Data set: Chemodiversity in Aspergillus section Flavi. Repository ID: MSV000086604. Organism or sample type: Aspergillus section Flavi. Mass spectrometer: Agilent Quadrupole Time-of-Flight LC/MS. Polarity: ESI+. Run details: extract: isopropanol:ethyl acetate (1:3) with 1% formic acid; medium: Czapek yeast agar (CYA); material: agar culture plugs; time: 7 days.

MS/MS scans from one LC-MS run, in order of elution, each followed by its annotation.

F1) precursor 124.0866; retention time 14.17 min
42.0331   100.0 (C2H4N+ loss of C4H6N2), 66.0337   12.7 (C4H4N+ loss of C2H6N2), 83.0602   85.1 (C4H7N2+ loss of C2H3N)
83.0857   3.7, 107.0598   3.7, 124.0867   96.7 (C6H10N3+ precursor)
What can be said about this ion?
The ion is C6H10N3+.

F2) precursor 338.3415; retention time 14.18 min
69.0689   4.6 (C5H9+), 83.0849   5.2 (C6H11+), 95.0848   5.6 (C7H11+)
97.1004   7.6 (C7H13+), 107.0840   3.1, 125.1319   3.1 (C9H17+)
137.1308   3.8, 139.1117   4.2 (C9H15O+), 142.1215   5.8 (C8H16NO+)
170.1558   3.4, 254.2471   6.2 (C16H32NO+ loss of C6H12), 303.3040   10.1 (C22H39+ loss of H2O + NH3)
321.3144   29.3 (C22H41O+ loss of NH3), 338.3413   100.0 (C22H44NO+ precursor)
Which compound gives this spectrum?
Likely formula C22H43NO ([M+H]+, ion C22H44NO+). Likely class: Fatty Acyls.

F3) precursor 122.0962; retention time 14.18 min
41.0379   1.5 (C3H5+ loss of C5H7N), 43.0164   2.1, 53.0383   9.6 (C4H5+ loss of C4H7N)
55.0535   2.0 (C4H7+ loss of C4H5N), 77.0380   4.7 (C6H5+ loss of C2H7N), 79.0538   18.1 (C6H7+ loss of C2H5N)
80.0493   0.7 (C5H6N+ loss of C3H6), 81.0695   12.4 (C6H9+ loss of C2H3N), 91.0533   1.7 (C7H7+ loss of CH5N)
93.0575   1.2, 106.0640   10.1 (C7H8N+ loss of CH4), 107.0723   11.0 (C7H9N+•)
120.0803   2.3, 122.0961   100.0 (C8H12N+ precursor)
Annotation?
The ion is C8H12N+. Likely class: Pyridines and derivatives.

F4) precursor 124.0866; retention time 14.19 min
42.0332   100.0 (C2H4N+ loss of C4H6N2), 42.0659   2.1, 66.0326   3.1
83.0600   60.0 (C4H7N2+ loss of C2H3N), 107.0596   7.0 (C6H7N2+ loss of NH3), 124.0867   68.5 (C6H10N3+ precursor)
What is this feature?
The ion is C6H10N3+.

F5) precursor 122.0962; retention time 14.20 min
41.0384   4.2 (C3H5+ loss of C5H7N), 53.0379   6.6 (C4H5+ loss of C4H7N), 55.0546   3.0 (C4H7+ loss of C4H5N)
65.0384   1.8 (C5H5+ loss of C3H7N), 66.0471   1.4, 77.0373   3.3
79.0540   18.4 (C6H7+ loss of C2H5N), 81.0564   2.2, 81.0696   7.8 (C6H9+ loss of C2H3N)
105.0683   1.0, 106.0652   11.0 (C7H8N+ loss of CH4), 107.0729   9.5 (C7H9N+•)
108.0756   1.4, 122.0962   100.0 (C8H12N+ precursor)
What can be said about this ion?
The ion is C8H12N+. Likely class: Pyridines and derivatives.

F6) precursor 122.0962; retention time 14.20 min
41.0375   29.2 (C3H5+ loss of C5H7N), 51.0224   20.3 (C4H3+ loss of C4H9N), 53.0377   38.1 (C4H5+ loss of C4H7N)
55.0170   8.1, 66.0460   16.0, 67.0411   7.2
77.0384   100.0 (C6H5+ loss of C2H7N), 78.0335   13.6 (C5H4N+ loss of C3H8), 79.0539   61.1 (C6H7+ loss of C2H5N)
80.0491   24.1 (C5H6N+ loss of C3H6), 91.0542   7.9 (C7H7+ loss of CH5N), 92.0494   10.6 (C6H6N+ loss of C2H6)
106.0647   65.9 (C7H8N+ loss of CH4), 120.0807   18.0
What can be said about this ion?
The ion is C8H12N+. Likely class: Pyridines and derivatives.

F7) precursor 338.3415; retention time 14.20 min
43.0530   40.3, 55.0541   79.7 (C4H7+), 69.0696   61.8 (C5H9+)
71.0846   34.9 (C5H11+), 81.0696   26.4 (C6H9+), 83.0854   100.0 (C6H11+)
95.0857   45.3 (C7H11+), 97.0648   44.3 (C6H9O+), 97.1002   83.3 (C7H13+)
109.1013   42.8 (C8H13+), 111.0805   39.6 (C7H11O+), 111.1152   40.2
135.0790   27.2, 163.1487   29.0
Best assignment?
Likely formula C22H43NO ([M+H]+, ion C22H44NO+).

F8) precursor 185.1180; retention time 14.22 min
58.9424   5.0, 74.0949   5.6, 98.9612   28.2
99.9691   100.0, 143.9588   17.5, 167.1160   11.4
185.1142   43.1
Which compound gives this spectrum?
Unassigned.

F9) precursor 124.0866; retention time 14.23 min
42.0332   100.0 (C2H4N+ loss of C4H6N2), 42.0666   2.4, 66.0337   12.1 (C4H4N+ loss of C2H6N2)
83.0604   80.4 (C4H7N2+ loss of C2H3N), 107.0600   4.7 (C6H7N2+ loss of NH3), 124.0866   96.0 (C6H10N3+ precursor)
Best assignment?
The ion is C6H10N3+.

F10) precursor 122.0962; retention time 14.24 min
41.0380   25.5 (C3H5+ loss of C5H7N), 42.0330   13.8 (C2H4N+ loss of C6H8), 51.0215   16.4
53.0380   34.6 (C4H5+ loss of C4H7N), 55.0543   10.0 (C4H7+ loss of C4H5N), 65.0379   18.2 (C5H5+ loss of C3H7N)
66.0453   8.3, 67.0415   15.7, 77.0383   100.0 (C6H5+ loss of C2H7N)
79.0535   41.7 (C6H7+ loss of C2H5N), 80.0497   16.1 (C5H6N+ loss of C3H6), 92.0496   9.2 (C6H6N+ loss of C2H6)
106.0649   36.0 (C7H8N+ loss of CH4), 120.0801   30.6
What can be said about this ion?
The ion is C8H12N+. Likely class: Pyridines and derivatives.

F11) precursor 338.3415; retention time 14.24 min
43.0538   100.0 (C3H7+), 55.0540   80.5 (C4H7+), 57.0689   8.2 (C4H9+)
69.0693   67.5 (C5H9+), 79.0524   16.1, 139.0535   29.0
139.0994   2.4, 293.0751   16.1
Best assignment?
The ion is C22H44NO+.

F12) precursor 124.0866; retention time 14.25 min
42.0329   100.0 (C2H4N+ loss of C4H6N2), 42.0650   2.1, 43.0284   3.4
59.0602   3.5, 66.0332   2.2, 83.0599   66.5 (C4H7N2+ loss of C2H3N)
107.0594   10.8 (C6H7N2+ loss of NH3), 124.0864   74.6 (C6H10N3+ precursor)
Identity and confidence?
The ion is C6H10N3+.

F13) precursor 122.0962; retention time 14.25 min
41.0382   0.8, 53.0386   4.1 (C4H5+ loss of C4H7N), 55.0536   3.5 (C4H7+ loss of C4H5N)
65.0384   2.2 (C5H5+ loss of C3H7N), 66.0451   0.5, 67.0402   0.7
77.0376   4.1 (C6H5+ loss of C2H7N), 79.0536   26.0 (C6H7+ loss of C2H5N), 81.0693   11.5 (C6H9+ loss of C2H3N)
94.0678   2.3, 106.0639   2.7 (C7H8N+ loss of CH4), 107.0728   9.9 (C7H9N+•)
122.0960   100.0 (C8H12N+ precursor)
Annotation?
The ion is C8H12N+.

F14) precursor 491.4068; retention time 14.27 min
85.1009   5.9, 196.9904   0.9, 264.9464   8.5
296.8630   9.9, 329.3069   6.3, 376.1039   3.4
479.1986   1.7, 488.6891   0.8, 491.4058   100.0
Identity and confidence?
No annotation.

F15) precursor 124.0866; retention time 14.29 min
42.0331   99.7 (C2H4N+ loss of C4H6N2), 42.0666   2.5, 66.0333   2.8
83.0603   77.2 (C4H7N2+ loss of C2H3N), 107.0601   13.1 (C6H7N2+ loss of NH3), 124.0870   100.0 (C6H10N3+ precursor)
What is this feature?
The ion is C6H10N3+.

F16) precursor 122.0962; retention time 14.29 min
53.0373   4.1, 66.0458   2.3, 67.0543   0.9
77.0382   2.1 (C6H5+ loss of C2H7N), 79.0539   24.3 (C6H7+ loss of C2H5N), 80.0485   1.5 (C5H6N+ loss of C3H6)
81.0695   8.6 (C6H9+ loss of C2H3N), 82.0656   2.0 (C5H8N+ loss of C3H4), 92.0506   0.9
94.0653   1.7 (C6H8N+ loss of C2H4), 106.0646   7.2 (C7H8N+ loss of CH4), 107.0725   14.0 (C7H9N+•)
120.0808   1.4, 122.0965   100.0 (C8H12N+ precursor)
Best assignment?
The ion is C8H12N+. Likely class: Pyridines and derivatives.

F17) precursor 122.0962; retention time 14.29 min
41.0374   54.0, 42.0326   25.0, 51.0223   26.8 (C4H3+ loss of C4H9N)
53.0375   59.7 (C4H5+ loss of C4H7N), 65.0387   45.9 (C5H5+ loss of C3H7N), 66.0329   10.2 (C4H4N+ loss of C4H8)
77.0381   75.9 (C6H5+ loss of C2H7N), 78.0325   13.3, 79.0537   100.0 (C6H7+ loss of C2H5N)
80.0487   11.6 (C5H6N+ loss of C3H6), 92.0494   9.3 (C6H6N+ loss of C2H6), 106.0644   74.1 (C7H8N+ loss of CH4)
107.0723   14.1 (C7H9N+•), 120.0799   43.1
Annotation?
The ion is C8H12N+. Likely class: Pyridines and derivatives.

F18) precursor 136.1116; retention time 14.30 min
64.0256   8.0, 65.0380   3.7, 70.0639   11.6
77.0386   18.3 (C6H5+ loss of C3H9N), 79.0534   30.3 (C6H7+ loss of C3H7N), 80.0492   11.0 (C5H6N+ loss of C4H8)
91.0513   15.6, 92.0494   24.3 (C6H6N+ loss of C3H8), 106.0654   30.6 (C7H8N+ loss of C2H6)
120.0795   65.7 (C8H10N+ loss of CH4), 120.9336   5.8, 121.0878   100.0 (C8H11N+•)
121.1469   2.1
What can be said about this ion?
The ion is C9H14N+.

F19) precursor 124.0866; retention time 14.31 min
42.0331   100.0 (C2H4N+ loss of C4H6N2), 42.0655   2.8, 66.0339   6.3 (C4H4N+ loss of C2H6N2)
83.0599   53.2 (C4H7N2+ loss of C2H3N), 107.0601   4.5 (C6H7N2+ loss of NH3), 124.0866   78.8 (C6H10N3+ precursor)
Identity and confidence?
The ion is C6H10N3+.

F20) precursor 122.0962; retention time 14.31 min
41.0373   2.3, 51.0230   2.0 (C4H3+ loss of C4H9N), 53.0376   4.4 (C4H5+ loss of C4H7N)
56.0483   1.8, 66.0466   2.2, 77.0385   4.6 (C6H5+ loss of C2H7N)
79.0539   38.8 (C6H7+ loss of C2H5N), 80.0575   1.6, 81.0697   5.6 (C6H9+ loss of C2H3N)
106.0633   5.2, 107.0723   7.7 (C7H9N+•), 108.0656   1.6
120.0800   4.3, 122.0963   100.0 (C8H12N+ precursor)
Best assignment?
Likely formula C8H11N ([M+H]+, ion C8H12N+). Likely class: Pyridines and derivatives.
Candidates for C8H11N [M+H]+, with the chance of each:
- 2,4,6-Trimethylpyridine, Cc1cc(C)nc(C)c1 (48%)
- 2,3,6-trimethylpyridine, Cc1ccc(C)c(C)n1 (6%)
- other (46%)

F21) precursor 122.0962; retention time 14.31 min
41.0378   30.1 (C3H5+ loss of C5H7N), 51.0208   11.2, 52.0299   6.5
53.0379   28.8 (C4H5+ loss of C4H7N), 55.0536   9.5 (C4H7+ loss of C4H5N), 66.0455   5.7
77.0385   100.0 (C6H5+ loss of C2H7N), 79.0538   34.1 (C6H7+ loss of C2H5N), 80.0475   7.3
92.0493   7.7 (C6H6N+ loss of C2H6), 93.0689   8.6 (C7H9+ loss of CH3N), 106.0641   32.5 (C7H8N+ loss of CH4)
107.0703   8.3, 120.0801   20.9
Identity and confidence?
Likely formula C8H11N ([M+H]+, ion C8H12N+). Likely class: Pyridines and derivatives.
Candidates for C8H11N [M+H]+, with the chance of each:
- 2,4,6-Trimethylpyridine, Cc1cc(C)nc(C)c1 (28%)
- 2,3,6-trimethylpyridine, Cc1ccc(C)c(C)n1 (6%)
- 2,3,5-Trimethylpyridine, Cc1cnc(C)c(C)c1 (4%)
- other (62%)

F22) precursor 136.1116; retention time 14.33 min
42.0328   47.7 (C2H4N+ loss of C7H10), 51.0226   66.5 (C4H3+ loss of C5H11N), 67.0429   35.4
77.0380   58.0 (C6H5+ loss of C3H9N), 80.0484   66.7 (C5H6N+ loss of C4H8), 91.0521   38.1
92.0495   65.0 (C6H6N+ loss of C3H8), 93.0556   33.7, 94.0649   54.7 (C6H8N+ loss of C3H6)
106.0644   52.9 (C7H8N+ loss of C2H6), 120.0804   100.0 (C8H10N+ loss of CH4), 121.0866   67.5
133.0907   52.1, 134.0965   40.5
What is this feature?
The ion is C9H14N+.

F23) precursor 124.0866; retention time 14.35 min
42.0331   100.0 (C2H4N+ loss of C4H6N2), 42.0659   2.0, 66.0330   15.9 (C4H4N+ loss of C2H6N2)
83.0602   67.5 (C4H7N2+ loss of C2H3N), 83.0956   2.9, 107.0594   13.2 (C6H7N2+ loss of NH3)
124.0865   99.0 (C6H10N3+ precursor)
Annotation?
The ion is C6H10N3+.

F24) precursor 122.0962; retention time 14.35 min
41.0377   3.0 (C3H5+ loss of C5H7N), 53.0380   7.0 (C4H5+ loss of C4H7N), 55.0532   2.4 (C4H7+ loss of C4H5N)
65.0374   3.1 (C5H5+ loss of C3H7N), 77.0383   4.8 (C6H5+ loss of C2H7N), 79.0539   39.5 (C6H7+ loss of C2H5N)
80.0493   2.0 (C5H6N+ loss of C3H6), 81.0567   1.6, 81.0699   5.1 (C6H9+ loss of C2H3N)
94.0633   2.4, 106.0651   8.8 (C7H8N+ loss of CH4), 107.0725   27.9 (C7H9N+•)
120.0788   2.8, 122.0961   100.0 (C8H12N+ precursor)
Identity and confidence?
Likely formula C8H11N ([M+H]+, ion C8H12N+). Likely class: Pyridines and derivatives.
Candidates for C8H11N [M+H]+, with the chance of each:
- 2,4,6-Trimethylpyridine, Cc1cc(C)nc(C)c1 (48%)
- 2,3,6-trimethylpyridine, Cc1ccc(C)c(C)n1 (6%)
- other (46%)

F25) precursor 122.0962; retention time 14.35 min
41.0371   11.3, 51.0218   20.5 (C4H3+ loss of C4H9N), 53.0378   41.6 (C4H5+ loss of C4H7N)
55.0536   9.1 (C4H7+ loss of C4H5N), 65.0382   32.4 (C5H5+ loss of C3H7N), 67.0408   6.1
68.0461   6.1, 77.0385   100.0 (C6H5+ loss of C2H7N), 79.0535   70.3 (C6H7+ loss of C2H5N)
92.0495   10.5 (C6H6N+ loss of C2H6), 106.0645   41.7 (C7H8N+ loss of CH4), 107.0718   7.2
120.0811   18.5, 122.0960   6.3 (C8H12N+ precursor)
Best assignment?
Likely formula C8H11N ([M+H]+, ion C8H12N+).
Candidates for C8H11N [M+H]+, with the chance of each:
- 2,4,6-Trimethylpyridine, Cc1cc(C)nc(C)c1 (28%)
- 2,3,6-trimethylpyridine, Cc1ccc(C)c(C)n1 (6%)
- 2,3,5-Trimethylpyridine, Cc1cnc(C)c(C)c1 (4%)
- other (62%)

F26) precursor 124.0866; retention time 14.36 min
42.0330   100.0 (C2H4N+ loss of C4H6N2), 42.0659   2.4, 66.0332   3.3
83.0601   55.7 (C4H7N2+ loss of C2H3N), 107.0597   11.8 (C6H7N2+ loss of NH3), 124.0867   87.8 (C6H10N3+ precursor)
What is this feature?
The ion is C6H10N3+.

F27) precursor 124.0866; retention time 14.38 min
42.0333   100.0 (C2H4N+ loss of C4H6N2), 42.0585   2.5, 59.0600   2.5
66.0327   8.5 (C4H4N+ loss of C2H6N2), 83.0602   92.0 (C4H7N2+ loss of C2H3N), 107.0594   4.6 (C6H7N2+ loss of NH3)
124.0868   84.3 (C6H10N3+ precursor)
Annotation?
The ion is C6H10N3+.

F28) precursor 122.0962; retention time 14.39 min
41.0380   2.5 (C3H5+ loss of C5H7N), 42.0337   2.0 (C2H4N+ loss of C6H8), 53.0382   7.9 (C4H5+ loss of C4H7N)
65.0381   2.6 (C5H5+ loss of C3H7N), 66.0460   2.3, 77.0366   2.7
79.0538   32.7 (C6H7+ loss of C2H5N), 81.0694   9.5 (C6H9+ loss of C2H3N), 82.0637   1.5
95.0853   0.8, 106.0652   8.1 (C7H8N+ loss of CH4), 107.0728   8.9 (C7H9N+•)
120.0783   0.9, 122.0963   100.0 (C8H12N+ precursor)
What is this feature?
Likely formula C8H11N ([M+H]+, ion C8H12N+). Likely class: Pyridines and derivatives.
Candidates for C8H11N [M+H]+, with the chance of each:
- 2,4,6-Trimethylpyridine, Cc1cc(C)nc(C)c1 (48%)
- 2,3,6-trimethylpyridine, Cc1ccc(C)c(C)n1 (6%)
- other (46%)

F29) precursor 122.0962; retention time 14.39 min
41.0381   25.0 (C3H5+ loss of C5H7N), 42.0337   10.9 (C2H4N+ loss of C6H8), 51.0224   24.1 (C4H3+ loss of C4H9N)
53.0379   33.7 (C4H5+ loss of C4H7N), 65.0389   7.4 (C5H5+ loss of C3H7N), 66.0459   13.7
77.0382   100.0 (C6H5+ loss of C2H7N), 79.0538   45.6 (C6H7+ loss of C2H5N), 82.0647   6.4 (C5H8N+ loss of C3H4)
91.0414   18.0, 92.0490   9.6 (C6H6N+ loss of C2H6), 106.0646   43.8 (C7H8N+ loss of CH4)
107.0714   6.9, 120.0796   11.4
What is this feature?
Likely formula C8H11N ([M+H]+, ion C8H12N+).
Candidates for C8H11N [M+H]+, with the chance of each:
- 2,4,6-Trimethylpyridine, Cc1cc(C)nc(C)c1 (28%)
- 2,3,6-trimethylpyridine, Cc1ccc(C)c(C)n1 (6%)
- 2,3,5-Trimethylpyridine, Cc1cnc(C)c(C)c1 (4%)
- other (62%)

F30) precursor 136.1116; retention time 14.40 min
91.0547   18.4 (C7H7+ loss of C2H7N), 91.0789   3.0, 107.0715   2.7
120.0775   5.4, 121.0879   90.5 (C8H11N+•), 134.0961   4.9
136.1109   100.0 (C9H14N+ precursor)
Which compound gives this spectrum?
The ion is C9H14N+.

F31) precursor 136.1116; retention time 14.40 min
66.0453   5.2, 67.0527   14.0, 77.0381   100.0 (C6H5+ loss of C3H9N)
77.0839   2.3, 79.0539   40.8 (C6H7+ loss of C3H7N), 91.0378   2.9
106.0655   44.7 (C7H8N+ loss of C2H6), 106.0975   2.7, 120.0799   92.7 (C8H10N+ loss of CH4)
121.0871   38.4
Best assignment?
The ion is C9H14N+.

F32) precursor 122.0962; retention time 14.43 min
41.0379   48.3 (C3H5+ loss of C5H7N), 51.0229   23.2 (C4H3+ loss of C4H9N), 53.0380   67.5 (C4H5+ loss of C4H7N)
55.0545   7.7 (C4H7+ loss of C4H5N), 65.0384   25.6 (C5H5+ loss of C3H7N), 66.0459   5.7
77.0385   100.0 (C6H5+ loss of C2H7N), 78.0336   6.6 (C5H4N+ loss of C3H8), 79.0541   71.6 (C6H7+ loss of C2H5N)
80.0489   20.3 (C5H6N+ loss of C3H6), 80.0613   7.4, 106.0646   51.0 (C7H8N+ loss of CH4)
107.0688   4.2, 120.0802   7.8
Which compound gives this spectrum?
The ion is C8H12N+.

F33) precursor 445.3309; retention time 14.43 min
57.0696   34.9 (C4H9+), 67.0546   10.3 (C5H7+), 69.0699   84.2 (C5H9+)
81.0695   14.0 (C6H9+), 83.0846   24.8 (C6H11+), 125.1315   23.6 (C9H17+)
145.1009   17.6 (C11H13+), 147.1165   11.4 (C11H15+), 316.2397   15.5 (C21H32O2+•)
343.2631   100.0 (C23H35O2+), 377.2887   9.2, 393.3157   14.8
395.2957   11.9, 445.3280   20.7 (C28H45O4+ precursor)
Best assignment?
The ion is C28H45O4+.
